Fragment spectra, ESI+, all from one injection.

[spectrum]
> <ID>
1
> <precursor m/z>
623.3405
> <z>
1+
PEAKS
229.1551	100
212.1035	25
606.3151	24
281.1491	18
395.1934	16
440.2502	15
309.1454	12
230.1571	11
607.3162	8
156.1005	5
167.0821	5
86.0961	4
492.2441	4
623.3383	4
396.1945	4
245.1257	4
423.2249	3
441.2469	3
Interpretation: C29H47N6O9+; most likely C29H46N6O9 as [M+H]+. No structure assigned. Retention 2.9 min.
Fragment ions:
- 86.0961 C5H12N+
- 156.1005 C8H14NO2+
- 167.0821 C8H11N2O2+
- 212.1035 C9H14N3O3+
- 229.1551 C11H21N2O3+
- 395.1934 C18H27N4O6+
- 606.3151 C29H44N5O9+ loss of NH3
- 623.3383 C29H47N6O9+ (precursor)

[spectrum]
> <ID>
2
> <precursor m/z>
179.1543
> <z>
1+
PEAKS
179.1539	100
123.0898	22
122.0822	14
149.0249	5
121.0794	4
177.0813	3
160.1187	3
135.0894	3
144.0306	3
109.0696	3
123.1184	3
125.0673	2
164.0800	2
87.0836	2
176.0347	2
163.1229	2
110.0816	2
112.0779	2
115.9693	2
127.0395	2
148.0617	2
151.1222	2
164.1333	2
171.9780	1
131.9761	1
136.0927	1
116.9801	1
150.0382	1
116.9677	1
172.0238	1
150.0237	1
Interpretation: C11H19N2+; most likely C11H18N2 as [M+H]+. No structure assigned. Retention 3.7 min.
Possible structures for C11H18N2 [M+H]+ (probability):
- Cc1cnc(C)c(CCC(C)C)n1 (20%)
- 2,3-dimethyl-5-(2-methylbutyl)pyrazine, CCC(C)Cc1cnc(C)c(C)n1 (5%)
- 2,5-Dimethyl-3-(2-methylbutyl)pyrazine, CCC(C)Cc1nc(C)cnc1C (4%)
- not listed (71%)
Fragment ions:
- 123.0898 C7H11N2+ loss of C4H8
- 151.1222 C9H15N2+ loss of C2H4
- 163.1229 C10H15N2+ loss of CH4
- 179.1539 C11H19N2+ (precursor)

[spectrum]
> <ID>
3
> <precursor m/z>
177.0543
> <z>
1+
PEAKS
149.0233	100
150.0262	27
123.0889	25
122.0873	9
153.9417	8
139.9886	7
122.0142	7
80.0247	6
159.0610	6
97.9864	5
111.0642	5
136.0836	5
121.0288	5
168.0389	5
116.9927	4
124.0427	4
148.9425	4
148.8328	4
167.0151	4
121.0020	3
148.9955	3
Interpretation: Ion formula C10H9O3+; adduct and structure open. Retention 3.7 min.
Possible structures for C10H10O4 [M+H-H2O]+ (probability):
- Monoethyl phthalate, CCOC(=O)c1ccccc1C(=O)O (49%)
- not listed (51%)
Fragment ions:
- 121.0288 C7H5O2+ loss of C3H4O
- 149.0233 C8H5O3+ loss of C2H4

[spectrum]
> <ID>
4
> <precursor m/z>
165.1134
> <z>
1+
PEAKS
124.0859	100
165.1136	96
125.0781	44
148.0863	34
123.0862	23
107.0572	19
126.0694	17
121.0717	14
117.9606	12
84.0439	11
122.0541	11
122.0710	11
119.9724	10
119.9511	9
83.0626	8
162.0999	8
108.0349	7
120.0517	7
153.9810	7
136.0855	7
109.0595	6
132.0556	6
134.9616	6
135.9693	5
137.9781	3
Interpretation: Ion formula C8H13N4+; adduct and structure open. Retention 10.0 min.
Fragment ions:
- 122.0710 C6H8N3+ loss of C2H5N
- 124.0859 C6H10N3+ loss of C2H3N
- 136.0855 C7H10N3+ loss of CH3N
- 148.0863 C8H10N3+ loss of NH3
- 165.1136 C8H13N4+ (precursor)

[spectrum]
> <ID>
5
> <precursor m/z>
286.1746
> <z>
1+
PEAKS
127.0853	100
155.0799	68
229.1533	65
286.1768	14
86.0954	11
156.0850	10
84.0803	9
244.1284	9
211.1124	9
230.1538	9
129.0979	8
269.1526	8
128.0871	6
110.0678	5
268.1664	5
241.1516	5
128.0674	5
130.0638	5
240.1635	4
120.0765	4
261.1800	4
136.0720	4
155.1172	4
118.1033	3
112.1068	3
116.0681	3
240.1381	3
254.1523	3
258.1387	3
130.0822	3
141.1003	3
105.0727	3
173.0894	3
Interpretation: C13H24N3O4+; most likely C13H23N3O4 as [M+H]+. No structure assigned. Likely class: Polypeptides. Retention 0.9 min.
Possible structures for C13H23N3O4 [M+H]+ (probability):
- Gly-Pro-Leu, CC(C)CC(NC(=O)C1CCCN1C(=O)CN)C(=O)O (22%)
- Gly-Pro-Ile, CCC(C)C(NC(=O)C1CCCN1C(=O)CN)C(=O)O (19%)
- not listed (59%)
Fragment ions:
- 84.0803 C5H10N+
- 86.0954 C5H12N+
- 127.0853 C6H11N2O+
- 130.0638 C9H8N+
- 155.0799 C7H11N2O2+
- 229.1533 C11H21N2O3+ loss of C2H3NO
- 241.1516 C12H21N2O3+ loss of CH3NO
- 244.1284 C10H18N3O4+ loss of C3H6
- 268.1664 C13H22N3O3+ loss of H2O
- 286.1768 C13H24N3O4+ (precursor)

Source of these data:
Study organism: Escherichia coli
Mass spectrometer: maXis 4G
Medium: tryptic soy broth
Extract: solid-phase extraction, methanol eluate
Material: culture supernatant
Project: AMG Bloom Attack
